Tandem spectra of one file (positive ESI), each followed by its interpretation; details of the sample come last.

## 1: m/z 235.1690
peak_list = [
    (217.1581,100,"C15H21O+ (loss of H2O)"),
    (189.1631,44,"C14H21+ (loss of CH2O2)"),
    (179.1066,41,"C11H15O2+ (loss of C4H8)"),
    (175.1108,26,"C12H15O+ (loss of C3H8O)"),
    (173.1318,25,"C13H17+ (loss of C2H6O2)"),
    (175.1476,23,"C13H19+ (loss of C2H4O2)"),
    (200.8040,20),
    (143.0300,17),
    (190.2335,14),
    (199.1470,14,"C15H19+ (loss of 2 H2O)"),
    (190.1595,13),
    (190.1736,13),
    (207.7598,11),
    (135.1161,10,"C10H15+"),
    (190.2130,10),
    (133.1001,10,"C10H13+"),
    (199.9070,9),
    (51.9369,9),
    (70.9210,8),
    (91.1234,8),
    (156.9764,8),
    (159.1137,8),
    (185.7979,6),
    (87.0869,6)
]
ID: Ion formula C15H23O2+; adduct and structure open. Confidence 1.00. Retention 8.3 min.

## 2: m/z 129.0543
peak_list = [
    (111.0436,100,"C6H7O2+ (loss of H2O)"),
    (83.0487,31,"C5H7O+ (loss of CH2O2)"),
    (69.0330,23,"C4H5O+ (loss of C2H4O2)"),
    (99.0436,10,"C5H7O2+ (loss of CH2O)"),
    (85.0277,9,"C4H5O2+ (loss of C2H4O)"),
    (55.0174,9,"C3H3O+ (loss of C3H6O2)"),
    (101.0599,5,"C5H9O2+ (loss of CO)"),
    (91.1116,4),
    (51.9484,4),
    (114.1490,3)
]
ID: Ion formula C6H9O3+; adduct and structure open. Confidence 1.00. Retention 9.5 min.

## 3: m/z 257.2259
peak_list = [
    (161.1319,100,"C12H17+ (loss of C7H12)"),
    (175.1475,97,"C13H19+ (loss of C6H10)"),
    (147.1162,91,"C11H15+"),
    (149.1319,46,"C11H17+"),
    (135.1162,44,"C10H15+"),
    (201.1633,35,"C15H21+ (loss of C4H8)"),
    (187.1474,24,"C14H19+ (loss of C5H10)"),
    (121.1006,20,"C9H13+"),
    (133.1009,18,"C10H13+"),
    (189.1626,15,"C14H21+ (loss of C5H8)"),
    (163.1478,14,"C12H19+ (loss of C7H10)"),
    (107.0854,11,"C8H11+"),
    (105.0692,11,"C8H9+"),
    (191.7772,10),
    (200.8037,10),
    (190.1958,9),
    (143.0402,9),
    (119.0846,9,"C9H11+"),
    (173.1315,9,"C13H17+ (loss of C6H12)"),
    (199.9088,8),
    (95.0850,8,"C7H11+"),
    (207.7688,8),
    (109.1007,7,"C8H13+"),
    (190.1354,7),
    (123.1162,6,"C9H15+"),
    (70.9213,6),
    (190.1178,6),
    (215.1801,6)
]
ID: Ion formula C19H29+; adduct and structure open. Confidence 1.00. Retention 8.5 min.
Candidates, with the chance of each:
Androstane-3,17-diol, CC12CCC3C(CCC4CC(O)CCC43C)C1CCC2O as [M+H-2H2O]+ (16%)
CC12CCCC1C1CC=C3CC(O)CCC3(C)C1CC2 as [M+H-H2O]+ (9%)
CC12CCCC=C1CCC1C2CCC2(C)C(O)CCC12 as [M+H-H2O]+ (9%)
other (66%)

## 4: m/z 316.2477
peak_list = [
    (257.1741,100,"C14H25O4+ (loss of C3H9N)"),
    (200.8076,18),
    (143.0350,15),
    (155.1432,15,"C10H19O+"),
    (191.7695,14),
    (190.1978,13),
    (190.1604,11),
    (262.9537,10),
    (199.9112,10),
    (91.1291,8),
    (190.1374,8),
    (207.7644,7),
    (190.1790,7,"C10H24NO2+"),
    (307.6847,7),
    (173.0733,6),
    (76.9208,6),
    (314.2917,6),
    (279.9732,6),
    (131.0730,6),
    (91.1204,5),
    (256.9382,5),
    (303.3508,5)
]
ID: Ion formula C17H34NO4+; adduct and structure open. Confidence 0.95. Retention 8.7 min.

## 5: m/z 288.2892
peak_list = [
    (270.2786,100,"C17H36NO+ (loss of H2O)"),
    (143.0346,14),
    (200.8060,13),
    (178.0706,13),
    (191.7689,13),
    (190.2248,12),
    (190.1538,11),
    (102.0911,10,"C5H12NO+"),
    (199.9085,10),
    (190.1815,10),
    (262.9515,9),
    (106.0859,9,"C4H12NO2+"),
    (88.0755,8,"C4H10NO+"),
    (207.7634,7),
    (156.9821,7),
    (244.2629,7,"C15H34NO+ (loss of C2H4O)"),
    (283.7784,6),
    (70.9211,6),
    (94.9641,5),
    (281.3098,5),
    (170.9770,5),
    (76.9212,5),
    (242.1871,5),
    (152.1344,5),
    (201.7641,4),
    (163.0333,4),
    (160.1362,4),
    (115.1337,4)
]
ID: Ion formula C17H38NO2+; adduct and structure open. Confidence 0.99. Retention 9.3 min.
Candidates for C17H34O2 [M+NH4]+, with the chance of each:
Methyl hexadecanoate, CCCCCCCCCCCCCCCC(=O)OC (30%)
FA 17:0, CCCCCCCCCCCCCCCCC(=O)O (12%)
other (58%)

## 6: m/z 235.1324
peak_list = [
    (179.0697,100,"C10H11O3+ (loss of C4H8)"),
    (217.1217,41,"C14H17O2+ (loss of H2O)"),
    (179.1065,17,"C11H15O2+ (loss of C3H4O)"),
    (173.0570,13),
    (143.0226,12),
    (200.8047,12),
    (91.1153,10),
    (91.1074,10),
    (190.0933,10),
    (91.1268,9),
    (190.1044,9),
    (190.1845,9),
    (190.1328,8),
    (91.1217,8),
    (193.1205,7),
    (190.2272,7),
    (190.2010,7),
    (199.9078,7),
    (76.9146,6),
    (190.1492,6),
    (190.1234,6),
    (207.7689,6),
    (161.0591,6,"C10H9O2+ (loss of C4H10O)"),
    (91.0917,5),
    (190.0501,5),
    (70.9211,5),
    (91.0851,5),
    (211.0894,4)
]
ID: Ion formula C14H19O3+; adduct and structure open. Confidence 0.99. Retention 9.9 min.

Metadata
Sample origin: Homo sapiens
Acquired on: LTQ Orbitrap
Study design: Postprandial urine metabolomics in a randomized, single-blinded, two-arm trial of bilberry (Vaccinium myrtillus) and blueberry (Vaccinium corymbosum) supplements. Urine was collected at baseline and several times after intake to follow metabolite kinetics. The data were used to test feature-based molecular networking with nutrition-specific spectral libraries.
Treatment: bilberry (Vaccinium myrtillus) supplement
Method: positive ionization, DDA, LTQ Orbitrap
Time: 240 min
Material: urine
Dataset: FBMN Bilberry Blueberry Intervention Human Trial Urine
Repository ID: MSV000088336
